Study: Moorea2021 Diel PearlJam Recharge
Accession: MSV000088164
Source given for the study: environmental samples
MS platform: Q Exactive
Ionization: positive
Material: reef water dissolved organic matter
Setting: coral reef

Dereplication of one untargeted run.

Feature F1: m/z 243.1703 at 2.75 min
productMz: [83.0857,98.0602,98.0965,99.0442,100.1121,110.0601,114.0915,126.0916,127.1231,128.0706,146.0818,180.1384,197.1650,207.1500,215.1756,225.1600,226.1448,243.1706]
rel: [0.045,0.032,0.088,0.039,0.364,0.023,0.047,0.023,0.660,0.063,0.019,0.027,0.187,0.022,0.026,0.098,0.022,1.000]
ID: Ion C12H23N2O3+, likely [M+H]+ of C12H22N2O3; structure open. Confidence 0.89.
Annotated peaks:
243.1706: precursor
225.1600: C12H21N2O2+ (H2O lost)
197.1650: C11H21N2O+ (CH2O2 lost)
180.1384: C11H18NO+ (CH5NO2 lost)
128.0706: C6H10NO2+
127.1231: C7H15N2+
114.0915: C6H12NO+
100.1121: C6H14N+
99.0442: C5H7O2+
98.0965: C6H12N+
98.0602: C5H8NO+
83.0857: C6H11+

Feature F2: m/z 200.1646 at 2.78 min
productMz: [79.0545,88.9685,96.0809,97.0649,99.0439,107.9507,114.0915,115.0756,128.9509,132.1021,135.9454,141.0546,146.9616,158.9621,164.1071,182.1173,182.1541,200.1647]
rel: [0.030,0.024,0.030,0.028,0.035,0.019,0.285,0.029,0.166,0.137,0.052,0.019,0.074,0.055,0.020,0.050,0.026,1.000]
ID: Ion C11H22NO2+, likely [M+H]+ of C11H21NO2; structure open. Confidence 0.90.
Annotated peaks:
200.1647: precursor
182.1541: C11H20NO+ (H2O lost)
132.1021: C6H14NO2+ (C5H8 lost)
115.0756: C6H11O2+ (C5H11N lost)
114.0915: C6H12NO+ (C5H10O lost)
99.0439: C5H7O2+
97.0649: C6H9O+
96.0809: C6H10N+
79.0545: C6H7+

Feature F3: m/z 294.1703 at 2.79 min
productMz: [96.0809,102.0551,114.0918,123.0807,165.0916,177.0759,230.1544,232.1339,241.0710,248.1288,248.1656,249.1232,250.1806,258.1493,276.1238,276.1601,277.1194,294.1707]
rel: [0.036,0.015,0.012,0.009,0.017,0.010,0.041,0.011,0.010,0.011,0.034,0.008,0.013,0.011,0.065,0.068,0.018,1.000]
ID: Ion formula C16H24NO4+; adduct and structure open. Confidence 1.00.
Annotated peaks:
294.1707: precursor
276.1601: C16H22NO3+ (H2O lost)
258.1493: C16H20NO2+ (2 H2O lost)
250.1806: C15H24NO2+ (CO2 lost)
248.1656: C15H22NO2+ (CH2O2 lost)
248.1288: C14H18NO3+ (C2H6O lost)
232.1339: C14H18NO2+ (C2H6O2 lost)
230.1544: C15H20NO+ (CH2O2 + H2O lost)
165.0916: C10H13O2+
123.0807: C8H11O+
114.0918: C6H12NO+
102.0551: C4H8NO2+
96.0809: C6H10N+

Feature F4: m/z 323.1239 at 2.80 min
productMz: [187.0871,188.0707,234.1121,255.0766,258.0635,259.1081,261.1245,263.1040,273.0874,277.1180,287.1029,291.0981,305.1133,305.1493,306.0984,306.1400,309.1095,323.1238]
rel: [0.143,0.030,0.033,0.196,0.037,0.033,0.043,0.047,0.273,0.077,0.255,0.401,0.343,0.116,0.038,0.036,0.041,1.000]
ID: Ion C15H19N2O6+, likely [M+H]+ of C15H18N2O6; structure open. Confidence 0.87.
Annotated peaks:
323.1238: precursor
309.1095: C14H17N2O6+ (CH2 lost)
306.0984: C15H16NO6+ (NH3 lost)
305.1133: C15H17N2O5+ (H2O lost)
291.0981: C14H15N2O5+ (CH4O lost)
287.1029: C15H15N2O4+ (2 H2O lost)
277.1180: C14H17N2O4+ (CH2O2 lost)
273.0874: C14H13N2O4+ (CH6O2 lost)
261.1245: C14H17N2O3+ (CH2O3 lost)
259.1081: C14H15N2O3+ (CH2O2 + H2O lost)
255.0766: C14H11N2O3+ (CH8O3 lost)
234.1121: C13H16NO3+ (C2H3NO3 lost)
188.0707: C11H10NO2+
187.0871: C11H11N2O+

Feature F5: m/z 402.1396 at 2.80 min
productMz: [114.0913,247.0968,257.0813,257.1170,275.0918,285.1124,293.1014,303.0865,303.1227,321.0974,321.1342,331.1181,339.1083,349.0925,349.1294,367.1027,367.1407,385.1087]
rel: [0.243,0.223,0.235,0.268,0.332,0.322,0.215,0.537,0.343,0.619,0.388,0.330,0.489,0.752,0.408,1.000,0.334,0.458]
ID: Ion formula C17H24NO10+; adduct and structure open. Confidence 1.00.
Annotated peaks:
367.1027: C17H19O9+ (H2O + NH3 lost)
349.0925: C17H17O8+ (2 H2O + NH3 lost)
339.1083: C16H19O8+ (CH5NO2 lost)
321.0974: C16H17O7+ (CH7NO3 lost)
303.0865: C16H15O6+ (CH9NO4 lost)
293.1014: C15H17O6+
275.0918: C15H15O5+
257.1170: C16H17O3+
257.0813: C15H13O4+
247.0968: C14H15O4+

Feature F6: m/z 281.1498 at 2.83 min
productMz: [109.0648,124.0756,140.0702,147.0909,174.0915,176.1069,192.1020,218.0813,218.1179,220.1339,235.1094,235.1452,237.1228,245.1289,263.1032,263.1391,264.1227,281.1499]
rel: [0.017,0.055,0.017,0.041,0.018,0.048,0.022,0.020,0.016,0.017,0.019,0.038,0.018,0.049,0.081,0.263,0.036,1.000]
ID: Ion formula C14H21N2O4+; adduct and structure open. Confidence 0.95.
Annotated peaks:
281.1499: precursor
264.1227: C14H18NO4+ (NH3 lost)
263.1391: C14H19N2O3+ (H2O lost)
245.1289: C14H17N2O2+ (2 H2O lost)
237.1228: C12H17N2O3+ (C2H4O lost)
235.1452: C13H19N2O2+ (CH2O2 lost)
220.1339: C13H18NO2+ (CH3NO2 lost)
218.1179: C13H16NO2+ (CH5NO2 lost)
218.0813: C12H12NO3+ (C2H9NO lost)
192.1020: C11H14NO2+ (C3H7NO2 lost)
176.1069: C11H14NO+
174.0915: C11H12NO+
147.0909: C9H11N2+
140.0702: C7H10NO2+
124.0756: C7H10NO+
109.0648: C7H9O+

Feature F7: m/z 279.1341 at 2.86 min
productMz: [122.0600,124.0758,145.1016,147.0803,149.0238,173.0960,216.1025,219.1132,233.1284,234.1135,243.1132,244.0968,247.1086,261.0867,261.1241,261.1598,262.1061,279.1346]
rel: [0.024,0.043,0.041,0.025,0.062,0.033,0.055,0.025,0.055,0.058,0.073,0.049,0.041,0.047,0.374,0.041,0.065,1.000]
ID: Ion formula C14H19N2O4+; adduct and structure open. Confidence 0.95.
Annotated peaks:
279.1346: precursor
261.1241: C14H17N2O3+ (H2O lost)
247.1086: C13H15N2O3+ (CH4O lost)
244.0968: C14H14NO3+ (H2O + NH3 lost)
243.1132: C14H15N2O2+ (2 H2O lost)
234.1135: C13H16NO3+ (CH3NO lost)
233.1284: C13H17N2O2+ (CH2O2 lost)
219.1132: C12H15N2O2+ (C2H4O2 lost)
216.1025: C13H14NO2+ (CH5NO2 lost)
173.0960: C12H13O+
149.0238: C8H5O3+
147.0803: C10H11O+
145.1016: C11H13+
124.0758: C7H10NO+
122.0600: C7H8NO+

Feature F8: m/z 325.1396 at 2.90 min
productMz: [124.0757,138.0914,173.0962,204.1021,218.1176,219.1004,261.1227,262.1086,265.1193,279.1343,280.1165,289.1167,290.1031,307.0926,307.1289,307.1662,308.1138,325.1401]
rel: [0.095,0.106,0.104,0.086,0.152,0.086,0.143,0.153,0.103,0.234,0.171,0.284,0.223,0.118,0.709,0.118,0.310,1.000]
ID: Ion formula C15H21N2O6+; adduct and structure open. Confidence 0.99.
Annotated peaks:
325.1401: precursor
308.1138: C15H18NO6+ (NH3 lost)
307.1289: C15H19N2O5+ (H2O lost)
290.1031: C15H16NO5+ (H2O + NH3 lost)
279.1343: C14H19N2O4+ (CH2O2 lost)
265.1193: C13H17N2O4+ (C2H4O2 lost)
262.1086: C14H16NO4+ (CH5NO2 lost)
261.1227: C14H17N2O3+ (CH2O2 + H2O lost)
218.1176: C13H16NO2+
204.1021: C12H14NO2+
173.0962: C12H13O+
138.0914: C8H12NO+
124.0757: C7H10NO+

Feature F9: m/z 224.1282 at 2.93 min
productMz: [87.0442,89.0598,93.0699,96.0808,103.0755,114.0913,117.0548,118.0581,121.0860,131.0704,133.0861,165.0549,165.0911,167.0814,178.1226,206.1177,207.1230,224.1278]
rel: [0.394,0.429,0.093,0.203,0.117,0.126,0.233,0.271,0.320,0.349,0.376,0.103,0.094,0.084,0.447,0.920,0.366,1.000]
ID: Ion formula C12H18NO3+; adduct and structure open. Confidence 1.00.
Annotated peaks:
224.1278: precursor
206.1177: C12H16NO2+ (H2O lost)
178.1226: C11H16NO+ (CH2O2 lost)
165.0911: C10H13O2+ (C2H5NO lost)
165.0549: C9H9O3+ (C3H9N lost)
131.0704: C6H11O3+ (C6H7N lost)
121.0860: C5H13O3+
117.0548: C5H9O3+
114.0913: C6H12NO+
103.0755: C5H11O2+
96.0808: C6H10N+
93.0699: C7H9+
87.0442: C4H7O2+

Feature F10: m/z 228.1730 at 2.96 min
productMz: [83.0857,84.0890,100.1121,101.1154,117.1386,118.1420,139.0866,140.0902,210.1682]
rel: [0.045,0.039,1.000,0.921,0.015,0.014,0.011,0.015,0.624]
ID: No confident match or formula.

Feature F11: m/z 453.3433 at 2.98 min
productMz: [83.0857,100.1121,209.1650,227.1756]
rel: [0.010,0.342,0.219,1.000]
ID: Ion formula C24H45N4O4+; adduct and structure open. Confidence 0.91.
Annotated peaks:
227.1756: C12H23N2O2+
209.1650: C12H21N2O+
100.1121: C6H14N+

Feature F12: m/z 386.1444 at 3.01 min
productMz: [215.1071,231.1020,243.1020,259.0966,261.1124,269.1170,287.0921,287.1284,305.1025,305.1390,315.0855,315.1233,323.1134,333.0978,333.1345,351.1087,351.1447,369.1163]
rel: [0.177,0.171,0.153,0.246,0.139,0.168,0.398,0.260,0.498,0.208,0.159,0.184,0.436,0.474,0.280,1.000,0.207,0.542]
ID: Ion C17H24NO9+, likely [M+NH4]+ of C17H20O9; structure open. Confidence 0.93.
Annotated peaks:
351.1087: C17H19O8+ (H2O + NH3 lost)
333.0978: C17H17O7+ (2 H2O + NH3 lost)
323.1134: C16H19O7+ (CH5NO2 lost)
315.0855: C17H15O6+ (H9NO3 lost)
305.1025: C16H17O6+ (CH7NO3 lost)
287.0921: C16H15O5+ (CH9NO4 lost)
261.1124: C15H17O4+
259.0966: C15H15O4+
243.1020: C15H15O3+
231.1020: C14H15O3+
215.1071: C14H15O2+

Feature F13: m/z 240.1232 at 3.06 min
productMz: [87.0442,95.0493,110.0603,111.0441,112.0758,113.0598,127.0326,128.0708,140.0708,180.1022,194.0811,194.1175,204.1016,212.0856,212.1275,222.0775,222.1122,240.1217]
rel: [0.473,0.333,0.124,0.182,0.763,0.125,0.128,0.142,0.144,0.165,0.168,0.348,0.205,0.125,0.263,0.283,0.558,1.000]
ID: Unassigned.

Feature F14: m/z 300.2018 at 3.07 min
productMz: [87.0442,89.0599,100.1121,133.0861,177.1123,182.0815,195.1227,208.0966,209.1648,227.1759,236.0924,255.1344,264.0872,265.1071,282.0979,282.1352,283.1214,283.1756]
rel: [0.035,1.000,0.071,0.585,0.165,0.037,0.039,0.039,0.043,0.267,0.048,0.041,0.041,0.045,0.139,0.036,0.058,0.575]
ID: C12H26O7, seen as [M+NH4]+; assigned to Hexaethylene glycol, OCCOCCOCCOCCOCCOCCO. Likely class: Organooxygen compounds. Confidence 0.92.
Annotated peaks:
283.1756: C12H27O7+ (NH3 lost)
133.0861: C6H13O3+
89.0599: C4H9O2+
Structure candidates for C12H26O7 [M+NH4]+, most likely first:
92% Hexaethylene glycol, OCCOCCOCCOCCOCCOCCO
8% other

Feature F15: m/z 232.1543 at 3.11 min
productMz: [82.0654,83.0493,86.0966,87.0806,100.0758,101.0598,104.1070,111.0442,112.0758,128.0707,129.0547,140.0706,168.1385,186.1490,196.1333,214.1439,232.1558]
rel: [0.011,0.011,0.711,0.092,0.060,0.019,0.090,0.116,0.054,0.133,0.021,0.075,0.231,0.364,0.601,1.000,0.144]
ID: Ion formula C11H22NO4+; adduct and structure open. Confidence 1.00.
Annotated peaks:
232.1558: precursor
214.1439: C11H20NO3+ (H2O lost)
196.1333: C11H18NO2+ (2 H2O lost)
186.1490: C10H20NO2+ (CH2O2 lost)
168.1385: C10H18NO+ (CH2O2 + H2O lost)
128.0707: C6H10NO2+
112.0758: C6H10NO+
111.0442: C6H7O2+
104.1070: C5H14NO+
100.0758: C5H10NO+
87.0806: C5H11O+
86.0966: C5H12N+

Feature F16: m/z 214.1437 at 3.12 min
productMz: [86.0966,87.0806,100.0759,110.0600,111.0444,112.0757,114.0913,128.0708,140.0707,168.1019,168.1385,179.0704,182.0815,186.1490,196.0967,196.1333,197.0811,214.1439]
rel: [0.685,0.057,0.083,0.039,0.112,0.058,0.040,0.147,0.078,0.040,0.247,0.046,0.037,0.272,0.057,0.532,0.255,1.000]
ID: Ion formula C11H20NO3+; adduct and structure open. Confidence 1.00.
Annotated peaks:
214.1439: precursor
196.1333: C11H18NO2+ (H2O lost)
186.1490: C10H20NO2+ (CO lost)
168.1385: C10H18NO+ (CH2O2 lost)
168.1019: C9H14NO2+ (C2H6O lost)
140.0707: C7H10NO2+ (C4H10O lost)
128.0708: C6H10NO2+ (C5H10O lost)
114.0913: C6H12NO+
112.0757: C6H10NO+
111.0444: C6H7O2+
110.0600: C6H8NO+
100.0759: C5H10NO+
87.0806: C5H11O+
86.0966: C5H12N+

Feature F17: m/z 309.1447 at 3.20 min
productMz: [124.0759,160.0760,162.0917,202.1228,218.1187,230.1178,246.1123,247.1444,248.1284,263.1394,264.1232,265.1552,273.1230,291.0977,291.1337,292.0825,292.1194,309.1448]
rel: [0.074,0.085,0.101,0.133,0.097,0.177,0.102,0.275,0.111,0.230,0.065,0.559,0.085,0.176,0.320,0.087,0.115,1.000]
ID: Ion formula C15H21N2O5+; adduct and structure open. Confidence 1.00.
Annotated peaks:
309.1448: precursor
291.1337: C15H19N2O4+ (H2O lost)
273.1230: C15H17N2O3+ (2 H2O lost)
265.1552: C14H21N2O3+ (CO2 lost)
264.1232: C14H18NO4+ (CH3NO lost)
263.1394: C14H19N2O3+ (CH2O2 lost)
248.1284: C14H18NO3+ (CH3NO2 lost)
247.1444: C14H19N2O2+ (CH2O3 lost)
246.1123: C14H16NO3+ (CH5NO2 lost)
230.1178: C14H16NO2+ (CH5NO3 lost)
218.1187: C13H16NO2+ (C2H5NO3 lost)
202.1228: C13H16NO+
162.0917: C10H12NO+
160.0760: C10H10NO+
124.0759: C7H10NO+

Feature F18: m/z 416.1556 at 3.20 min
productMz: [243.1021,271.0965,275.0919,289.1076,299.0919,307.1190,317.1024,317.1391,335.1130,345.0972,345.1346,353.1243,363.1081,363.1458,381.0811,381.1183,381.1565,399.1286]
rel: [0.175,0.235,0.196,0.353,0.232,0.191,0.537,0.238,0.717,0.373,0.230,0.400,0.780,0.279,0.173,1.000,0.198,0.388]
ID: Ion C18H26NO10+, likely [M+NH4]+ of C18H22O10; structure open. Confidence 0.97.
Annotated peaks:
399.1286: C18H23O10+ (NH3 lost)
381.1183: C18H21O9+ (H2O + NH3 lost)
363.1081: C18H19O8+ (2 H2O + NH3 lost)
353.1243: C17H21O8+ (CH5NO2 lost)
345.0972: C18H17O7+ (H9NO3 lost)
335.1130: C17H19O7+ (CH7NO3 lost)
317.1024: C17H17O6+ (CH9NO4 lost)
307.1190: C16H19O6+
299.0919: C17H15O5+
289.1076: C16H17O5+
275.0919: C15H15O5+
271.0965: C16H15O4+
243.1021: C15H15O3+

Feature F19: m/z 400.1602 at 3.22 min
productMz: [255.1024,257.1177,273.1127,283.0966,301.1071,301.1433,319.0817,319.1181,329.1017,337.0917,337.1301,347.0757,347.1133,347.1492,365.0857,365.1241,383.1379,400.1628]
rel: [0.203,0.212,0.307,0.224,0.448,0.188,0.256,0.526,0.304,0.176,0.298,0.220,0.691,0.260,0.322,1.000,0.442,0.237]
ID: Ion C18H26NO9+, likely [M+NH4]+ of C18H22O9; structure open. Confidence 0.98.
Annotated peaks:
400.1628: precursor
365.1241: C18H21O8+ (H2O + NH3 lost)
347.1133: C18H19O7+ (2 H2O + NH3 lost)
337.0917: C16H17O8+ (C2H9NO lost)
329.1017: C18H17O6+ (H9NO3 lost)
319.1181: C17H19O6+ (CH7NO3 lost)
319.0817: C16H15O7+ (C2H11NO2 lost)
301.1071: C17H17O5+ (CH9NO4 lost)
283.0966: C17H15O4+
273.1127: C16H17O4+
257.1177: C16H17O3+
255.1024: C16H15O3+

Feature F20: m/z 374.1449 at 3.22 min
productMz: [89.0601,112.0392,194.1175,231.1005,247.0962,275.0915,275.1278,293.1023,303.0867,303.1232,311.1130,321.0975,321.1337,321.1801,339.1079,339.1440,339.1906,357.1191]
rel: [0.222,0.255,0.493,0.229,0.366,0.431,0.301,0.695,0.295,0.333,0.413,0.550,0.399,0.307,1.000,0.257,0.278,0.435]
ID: Ion formula C16H24NO9+; adduct and structure open. Confidence 1.00.
Annotated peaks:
357.1191: C16H21O9+ (NH3 lost)
339.1079: C16H19O8+ (H2O + NH3 lost)
321.0975: C16H17O7+ (2 H2O + NH3 lost)
311.1130: C15H19O7+ (CH5NO2 lost)
303.0867: C16H15O6+ (H9NO3 lost)
293.1023: C15H17O6+ (CH7NO3 lost)
275.0915: C15H15O5+ (CH9NO4 lost)
247.0962: C14H15O4+
194.1175: C11H16NO2+
89.0601: C4H9O2+
